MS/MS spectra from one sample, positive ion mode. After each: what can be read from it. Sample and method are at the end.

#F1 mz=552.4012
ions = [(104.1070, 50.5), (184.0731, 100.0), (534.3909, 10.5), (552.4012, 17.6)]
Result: LPC 20:0, C28H58NO7P, [M+H]+; lysophosphatidylcholine by its class-specific fragments. Branching and the place of the chain on the backbone are not determined. RT 1681 s.
Peak assignments: 104.1070 = C5H14NO+ | 184.0731 = C5H15NO4P+ | 534.3909 = C28H57NO6P+ (H2O lost) | 552.4012 = precursor

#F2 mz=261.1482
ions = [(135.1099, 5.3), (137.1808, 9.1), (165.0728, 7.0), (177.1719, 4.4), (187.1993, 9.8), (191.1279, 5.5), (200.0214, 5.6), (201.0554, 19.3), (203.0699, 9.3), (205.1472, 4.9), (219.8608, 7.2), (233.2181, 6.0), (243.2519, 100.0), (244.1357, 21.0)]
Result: Unknown. RT 1809 s.

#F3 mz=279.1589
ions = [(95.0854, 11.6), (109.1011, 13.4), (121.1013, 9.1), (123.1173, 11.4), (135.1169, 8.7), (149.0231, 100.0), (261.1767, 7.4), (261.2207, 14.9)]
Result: Likely formula C16H22O4 ([M+H]+, ion C16H23O4+). Class: Benzene and substituted derivatives. RT 1688 s.
Peak assignments: 95.0854 = C7H11+ | 109.1011 = C8H13+ | 121.1013 = C9H13+ | 123.1173 = C9H15+ | 135.1169 = C10H15+ | 149.0231 = C8H5O3+
Chance of each structure for C16H22O4 [M+H]+: Dibutyl phthalate, CCCCOC(=O)c1ccccc1C(=O)OCCCC 30% | Diisobutyl phthalate, CC(C)COC(=O)c1ccccc1C(=O)OCC(C)C 5% | something else 65%

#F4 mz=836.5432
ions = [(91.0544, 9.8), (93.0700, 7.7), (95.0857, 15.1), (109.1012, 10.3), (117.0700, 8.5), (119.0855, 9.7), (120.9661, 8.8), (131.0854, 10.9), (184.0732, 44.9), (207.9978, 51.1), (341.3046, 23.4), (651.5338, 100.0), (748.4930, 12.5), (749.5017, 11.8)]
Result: [M+H]+ of PS 40:6, C46H78NO10P (rule-based lipid annotation). Only the total of carbons and double bonds is known. RT 1709 s.
Peak assignments: 91.0544 = C7H7+ | 93.0700 = C7H9+ | 95.0857 = C7H11+ | 109.1012 = C8H13+ | 117.0700 = C9H9+ | 119.0855 = C9H11+ | 131.0854 = C10H11+ | 341.3046 = C21H41O3+ | 748.4930 = C42H71NO8P+ (C4H8O2 lost)

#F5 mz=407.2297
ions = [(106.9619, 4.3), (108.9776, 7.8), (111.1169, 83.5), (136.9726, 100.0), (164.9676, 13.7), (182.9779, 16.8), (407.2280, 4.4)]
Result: Likely formula C20H38O4S2 ([M+H]+, ion C20H39O4S2+). RT 1751 s.
Peak assignments: 106.9619 = C2H3OS2+ | 108.9776 = C2H5OS2+ | 111.1169 = C8H15+ | 136.9726 = C3H5O2S2+ | 164.9676 = C4H5O3S2+ | 182.9779 = C4H7O4S2+ | 407.2280 = precursor
Chance of each structure for C20H38O4S2 [M+H]+: CCCCC(CC)COC(=O)CSSCC(=O)OCC(CC)CCCC 14% | CC(C)CCCCCOC(=O)CSSCC(=O)OCCCCCC(C)C 12% | octyl 2-[(2-octoxy-2-oxoethyl)disulfanyl]acetate, CCCCCCCCOC(=O)CSSCC(=O)OCCCCCCCC 6% | something else 68%

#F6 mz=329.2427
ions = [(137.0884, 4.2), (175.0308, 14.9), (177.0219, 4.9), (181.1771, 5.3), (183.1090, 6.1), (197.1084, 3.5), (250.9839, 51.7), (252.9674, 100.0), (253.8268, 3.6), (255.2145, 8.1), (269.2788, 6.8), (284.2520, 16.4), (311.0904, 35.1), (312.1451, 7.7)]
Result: No confident match or formula. RT 1816 s.

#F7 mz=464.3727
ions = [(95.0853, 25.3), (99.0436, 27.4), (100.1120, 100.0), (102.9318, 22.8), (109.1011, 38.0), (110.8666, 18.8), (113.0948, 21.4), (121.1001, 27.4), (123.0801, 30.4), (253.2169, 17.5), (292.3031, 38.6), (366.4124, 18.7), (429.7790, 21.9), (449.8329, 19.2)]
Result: Ion formula C28H50NO4+; adduct and structure open. RT 1793 s.
Peak assignments: 95.0853 = C7H11+ | 99.0436 = C5H7O2+ | 100.1120 = C6H14N+ | 109.1011 = C8H13+ | 123.0801 = C8H11O+ | 253.2169 = C16H29O2+

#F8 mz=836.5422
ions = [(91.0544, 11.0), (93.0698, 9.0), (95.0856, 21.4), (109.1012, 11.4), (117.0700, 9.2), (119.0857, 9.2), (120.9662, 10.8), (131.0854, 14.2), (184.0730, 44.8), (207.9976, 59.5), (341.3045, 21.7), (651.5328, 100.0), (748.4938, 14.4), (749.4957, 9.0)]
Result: [M+H]+ of PS 40:6, C46H78NO10P (rule-based lipid annotation). RT 1771 s.
Peak assignments: 91.0544 = C7H7+ | 93.0698 = C7H9+ | 95.0856 = C7H11+ | 109.1012 = C8H13+ | 117.0700 = C9H9+ | 119.0857 = C9H11+ | 131.0854 = C10H11+ | 341.3045 = C21H41O3+ | 748.4938 = C42H71NO8P+ (C4H8O2 lost)

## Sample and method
Species: Mus musculus
Instrument: LTQ Orbitrap Velos Pro
Study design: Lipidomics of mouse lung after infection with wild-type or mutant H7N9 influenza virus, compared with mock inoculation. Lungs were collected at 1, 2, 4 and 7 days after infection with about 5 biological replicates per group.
Run details: material: lung; method: lipidomics LC-MS/MS positive mode, LTQ Orbitrap Velos Pro; time: 4 days
Data set: Mouse lung lipidomics response to a wild type infectious clone of H7N9 Influenza virus and mutants
